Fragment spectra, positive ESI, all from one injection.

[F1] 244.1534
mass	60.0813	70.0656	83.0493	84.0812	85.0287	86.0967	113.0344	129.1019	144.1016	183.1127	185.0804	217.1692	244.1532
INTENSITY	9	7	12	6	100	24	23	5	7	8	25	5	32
[M+H]+ of CAR 5:1, C12H21NO4 (rule-based lipid annotation). Double-bond position and branching are not determined. RT = 2.1 min.
Peak assignments: 60.0813 = C3H10N+ (loss of C9H12O4); 70.0656 = C4H8N+ (loss of C8H14O4); 83.0493 = C5H7O+ (loss of C7H15NO3); 84.0812 = C5H10N+ (loss of C7H12O4); 85.0287 = C4H5O2+ (loss of C8H17NO2); 86.0967 = C5H12N+ (loss of C7H10O4); 144.1016 = C7H14NO2+ (loss of C5H8O2); 185.0804 = C9H13O4+ (loss of C3H9N); 244.1532 = precursor

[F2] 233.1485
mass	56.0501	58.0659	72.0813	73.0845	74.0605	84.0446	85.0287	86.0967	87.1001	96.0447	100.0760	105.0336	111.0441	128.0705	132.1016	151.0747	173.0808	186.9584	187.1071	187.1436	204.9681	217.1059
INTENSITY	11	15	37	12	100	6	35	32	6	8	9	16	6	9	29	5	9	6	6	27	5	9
Likely formula C10H20N2O4 ([M+H]+, ion C10H21N2O4+). Likely class: Carboxylic acids and derivatives. Estimated probability 0.94. RT = 2.2 min.
Peak assignments: 56.0501 = C3H6N+ (loss of C7H15NO4); 58.0659 = C3H8N+ (loss of C7H13NO4); 72.0813 = C4H10N+ (loss of C6H11NO4); 74.0605 = C3H8NO+ (loss of C7H13NO3); 84.0446 = C4H6NO+ (loss of C6H15NO3); 85.0287 = C4H5O2+ (loss of C6H16N2O2); 86.0967 = C5H12N+ (loss of C5H9NO4); 96.0447 = C5H6NO+ (loss of C5H15NO3); 100.0760 = C5H10NO+ (loss of C5H11NO3); 105.0336 = C7H5O+ (loss of C3H16N2O3); 111.0441 = C6H7O2+ (loss of C4H14N2O2); 128.0705 = C6H10NO2+ (loss of C4H11NO2); 132.1016 = C6H14NO2+ (loss of C4H7NO2); 151.0747 = C9H11O2+ (loss of CH10N2O2); 173.0808 = C8H13O4+ (loss of C2H8N2); 187.1071 = C8H15N2O3+ (loss of C2H6O); 187.1436 = C9H19N2O2+ (loss of CH2O2)

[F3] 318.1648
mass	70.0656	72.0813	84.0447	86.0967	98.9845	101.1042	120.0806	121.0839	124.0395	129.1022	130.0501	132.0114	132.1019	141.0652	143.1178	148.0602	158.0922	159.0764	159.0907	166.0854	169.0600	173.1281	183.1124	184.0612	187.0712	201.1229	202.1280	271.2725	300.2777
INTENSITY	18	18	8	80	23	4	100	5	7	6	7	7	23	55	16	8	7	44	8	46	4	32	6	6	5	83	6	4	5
Likely formula C13H23N3O6 ([M+H]+, ion C13H24N3O6+). Estimated probability 0.99. RT = 2.2 min.
Peak assignments: 70.0656 = C4H8N+; 72.0813 = C4H10N+; 84.0447 = C4H6NO+; 86.0967 = C5H12N+; 120.0806 = C8H10N+ (loss of C5H14N2O6); 124.0395 = C6H6NO2+ (loss of C7H18N2O4); 129.1022 = C6H13N2O+ (loss of C7H11NO5); 130.0501 = C5H8NO3+ (loss of C8H16N2O3); 132.1019 = C6H14NO2+ (loss of C7H10N2O4); 141.0652 = C6H9N2O2+ (loss of C7H15NO4); 143.1178 = C7H15N2O+ (loss of C6H9NO5); 148.0602 = C5H10NO4+ (loss of C8H14N2O2); 158.0922 = C6H12N3O2+ (loss of C7H12O4); 159.0764 = C6H11N2O3+ (loss of C7H13NO3); 159.0907 = C10H11N2+ (loss of C3H13NO6); 166.0854 = C9H12NO2+ (loss of C4H12N2O4); 169.0600 = C7H9N2O3+ (loss of C6H15NO3); 173.1281 = C8H17N2O2+ (loss of C5H7NO4); 183.1124 = C9H15N2O2+ (loss of C4H9NO4); 184.0612 = C8H10NO4+ (loss of C5H14N2O2); 187.0712 = C7H11N2O4+ (loss of C6H13NO2); 201.1229 = C9H17N2O3+ (loss of C4H7NO3)

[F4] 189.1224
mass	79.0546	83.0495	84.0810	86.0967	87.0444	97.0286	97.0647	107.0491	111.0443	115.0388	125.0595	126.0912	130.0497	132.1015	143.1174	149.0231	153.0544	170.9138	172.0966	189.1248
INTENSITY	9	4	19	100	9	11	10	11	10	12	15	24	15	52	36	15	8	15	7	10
Likely formula C8H16N2O3 ([M+H]+, ion C8H17N2O3+). Likely class: Carboxylic acids and derivatives. Estimated probability 1.00. RT = 2.1 min.
Ranked candidates for C8H16N2O3 [M+H]+: Gly-Leu, CC(C)CC(NC(=O)CN)C(=O)O, p=27%; Gly-Ile, CCC(C)C(NC(=O)CN)C(=O)O, p=9%; something else, p=64%
Peak assignments: 79.0546 = C6H7+ (loss of C2H10N2O3); 83.0495 = C5H7O+ (loss of C3H10N2O2); 84.0810 = C5H10N+ (loss of C3H7NO3); 86.0967 = C5H12N+ (loss of C3H5NO3); 87.0444 = C4H7O2+ (loss of C4H10N2O); 97.0286 = C5H5O2+ (loss of C3H12N2O); 97.0647 = C6H9O+ (loss of C2H8N2O2); 107.0491 = C7H7O+ (loss of CH10N2O2); 111.0443 = C6H7O2+ (loss of C2H10N2O); 115.0388 = C5H7O3+ (loss of C3H10N2); 125.0595 = C7H9O2+ (loss of CH8N2O); 126.0912 = C7H12NO+ (loss of CH5NO2); 130.0497 = C5H8NO3+ (loss of C3H9N); 132.1015 = C6H14NO2+ (loss of C2H3NO); 143.1174 = C7H15N2O+ (loss of CH2O2); 172.0966 = C8H14NO3+ (loss of NH3); 189.1248 = precursor

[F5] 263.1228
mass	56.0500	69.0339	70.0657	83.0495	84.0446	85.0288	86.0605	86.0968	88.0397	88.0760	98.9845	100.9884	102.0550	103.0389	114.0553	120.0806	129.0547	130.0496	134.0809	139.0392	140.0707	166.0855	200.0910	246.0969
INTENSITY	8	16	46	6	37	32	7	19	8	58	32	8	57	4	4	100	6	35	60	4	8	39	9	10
Likely formula C10H18N2O6 ([M+H]+, ion C10H19N2O6+). Likely class: Carboxylic acids and derivatives. Estimated probability 0.91. RT = 2.1 min.
Ranked candidates for C10H18N2O6 [M+H]+: NC(CCC(=O)NC(CCCO)C(=O)O)C(=O)O (in silico), p=5%; CC(CO)C(NC(=O)CCC(N)C(=O)O)C(=O)O (in silico), p=5%; something else, p=90%
Peak assignments: 56.0500 = C3H6N+; 69.0339 = C4H5O+ (loss of C6H14N2O5); 70.0657 = C4H8N+ (loss of C6H11NO6); 83.0495 = C5H7O+ (loss of C5H12N2O5); 84.0446 = C4H6NO+ (loss of C6H13NO5); 85.0288 = C4H5O2+ (loss of C6H14N2O4); 86.0605 = C4H8NO+ (loss of C6H11NO5); 86.0968 = C5H12N+ (loss of C5H7NO6); 88.0397 = C3H6NO2+ (loss of C7H13NO4); 88.0760 = C4H10NO+ (loss of C6H9NO5); 102.0550 = C4H8NO2+ (loss of C6H11NO4); 103.0389 = C4H7O3+ (loss of C6H12N2O3); 114.0553 = C5H8NO2+ (loss of C5H11NO4); 120.0806 = C8H10N+ (loss of C2H9NO6); 129.0547 = C6H9O3+ (loss of C4H10N2O3); 130.0496 = C5H8NO3+ (loss of C5H11NO3); 134.0809 = C5H12NO3+ (loss of C5H7NO3); 139.0392 = C7H7O3+ (loss of C3H12N2O3); 140.0707 = C7H10NO2+ (loss of C3H9NO4); 166.0855 = C9H12NO2+ (loss of CH7NO4); 200.0910 = C9H14NO4+ (loss of CH5NO2); 246.0969 = C10H16NO6+ (loss of NH3)

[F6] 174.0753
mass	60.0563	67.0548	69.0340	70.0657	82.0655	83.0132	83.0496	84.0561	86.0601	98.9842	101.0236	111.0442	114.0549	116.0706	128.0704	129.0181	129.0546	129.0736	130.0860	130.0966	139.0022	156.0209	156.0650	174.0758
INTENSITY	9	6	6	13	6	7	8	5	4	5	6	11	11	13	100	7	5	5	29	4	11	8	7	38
Ion formula C7H12NO4+; adduct and structure open. Estimated probability 0.99. RT = 2.1 min.
Peak assignments: 67.0548 = C5H7+ (loss of C2H5NO4); 69.0340 = C4H5O+ (loss of C3H7NO3); 70.0657 = C4H8N+ (loss of C3H4O4); 82.0655 = C5H8N+ (loss of C2H4O4); 83.0132 = C4H3O2+ (loss of C3H9NO2); 83.0496 = C5H7O+ (loss of C2H5NO3); 86.0601 = C4H8NO+ (loss of C3H4O3); 101.0236 = C4H5O3+ (loss of C3H7NO); 111.0442 = C6H7O2+ (loss of CH5NO2); 114.0549 = C5H8NO2+ (loss of C2H4O2); 116.0706 = C5H10NO2+ (loss of C2H2O2); 128.0704 = C6H10NO2+ (loss of CH2O2); 129.0181 = C5H5O4+ (loss of C2H7N); 129.0546 = C6H9O3+ (loss of CH3NO); 130.0860 = C6H12NO2+ (loss of CO2); 156.0650 = C7H10NO3+ (loss of H2O); 174.0758 = precursor

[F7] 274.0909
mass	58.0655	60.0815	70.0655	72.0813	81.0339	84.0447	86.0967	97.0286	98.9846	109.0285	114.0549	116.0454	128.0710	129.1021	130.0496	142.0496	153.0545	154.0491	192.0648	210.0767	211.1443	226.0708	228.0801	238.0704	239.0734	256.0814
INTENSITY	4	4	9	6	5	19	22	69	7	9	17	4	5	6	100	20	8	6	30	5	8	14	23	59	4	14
Ion formula C11H16NO7+; adduct and structure open. Likely class: Carboxylic acids and derivatives. Estimated probability 0.99. RT = 2.1 min.
Ranked candidates for C11H17NO8 [M+H-H2O]+: N-Fructosyl pyroglutamate, O=C(O)C1CCC(=O)N1CC1(O)OC(CO)C(O)C1O, p=12%; O=C(O)C1CCC(=O)N1CC1(O)OCC(O)C(O)C1O, p=7%; O=C(CN1C(=O)CCC1C(=O)O)C(O)C(O)C(O)CO, p=4%; something else, p=77%
Peak assignments: 58.0655 = C3H8N+; 60.0815 = C3H10N+; 70.0655 = C4H8N+; 72.0813 = C4H10N+; 81.0339 = C5H5O+ (loss of C6H11NO6); 84.0447 = C4H6NO+ (loss of C7H10O6); 86.0967 = C5H12N+ (loss of C6H4O7); 97.0286 = C5H5O2+ (loss of C6H11NO5); 109.0285 = C6H5O2+ (loss of C5H11NO5); 114.0549 = C5H8NO2+ (loss of C6H8O5); 128.0710 = C6H10NO2+ (loss of C5H6O5); 130.0496 = C5H8NO3+ (loss of C6H8O4); 142.0496 = C6H8NO3+ (loss of C5H8O4); 153.0545 = C8H9O3+ (loss of C3H7NO4); 154.0491 = C7H8NO3+ (loss of C4H8O4); 192.0648 = C10H10NO3+ (loss of CH6O4); 210.0767 = C10H12NO4+ (loss of CH2O2 + H2O); 226.0708 = C10H12NO5+ (loss of CH4O2); 238.0704 = C11H12NO5+ (loss of 2 H2O); 256.0814 = C11H14NO6+ (loss of H2O)

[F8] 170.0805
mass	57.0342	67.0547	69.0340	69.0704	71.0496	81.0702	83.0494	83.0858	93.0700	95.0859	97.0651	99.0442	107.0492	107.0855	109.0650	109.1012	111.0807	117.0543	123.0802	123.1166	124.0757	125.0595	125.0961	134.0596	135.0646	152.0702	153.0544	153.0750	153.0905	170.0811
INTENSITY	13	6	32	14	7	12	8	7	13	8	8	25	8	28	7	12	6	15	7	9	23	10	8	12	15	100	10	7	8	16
Likely formula C8H11NO3 ([M+H]+, ion C8H12NO3+). Estimated probability 0.73. RT = 2.1 min.
Peak assignments: 57.0342 = C3H5O+ (loss of C5H7NO2); 67.0547 = C5H7+ (loss of C3H5NO3); 69.0340 = C4H5O+ (loss of C4H7NO2); 69.0704 = C5H9+ (loss of C3H3NO3); 71.0496 = C4H7O+ (loss of C4H5NO2); 81.0702 = C6H9+ (loss of C2H3NO3); 83.0494 = C5H7O+ (loss of C3H5NO2); 83.0858 = C6H11+ (loss of C2HNO3); 93.0700 = C7H9+ (loss of CH3NO3); 95.0859 = C7H11+ (loss of CHNO3); 97.0651 = C6H9O+ (loss of C2H3NO2); 99.0442 = C5H7O2+ (loss of C3H5NO); 107.0492 = C7H7O+ (loss of CH5NO2); 109.0650 = C7H9O+ (loss of CH3NO2); 111.0807 = C7H11O+ (loss of CHNO2); 117.0543 = C5H9O3+ (loss of C3H3N); 124.0757 = C7H10NO+ (loss of CH2O2); 125.0595 = C7H9O2+ (loss of CH3NO); 134.0596 = C8H8NO+ (loss of 2 H2O); 152.0702 = C8H10NO2+ (loss of H2O); 153.0544 = C8H9O3+ (loss of NH3); 170.0811 = precursor

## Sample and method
The study covers: Bacteria, Fungi
Mass spectrometer: Q Exactive Plus
Sample: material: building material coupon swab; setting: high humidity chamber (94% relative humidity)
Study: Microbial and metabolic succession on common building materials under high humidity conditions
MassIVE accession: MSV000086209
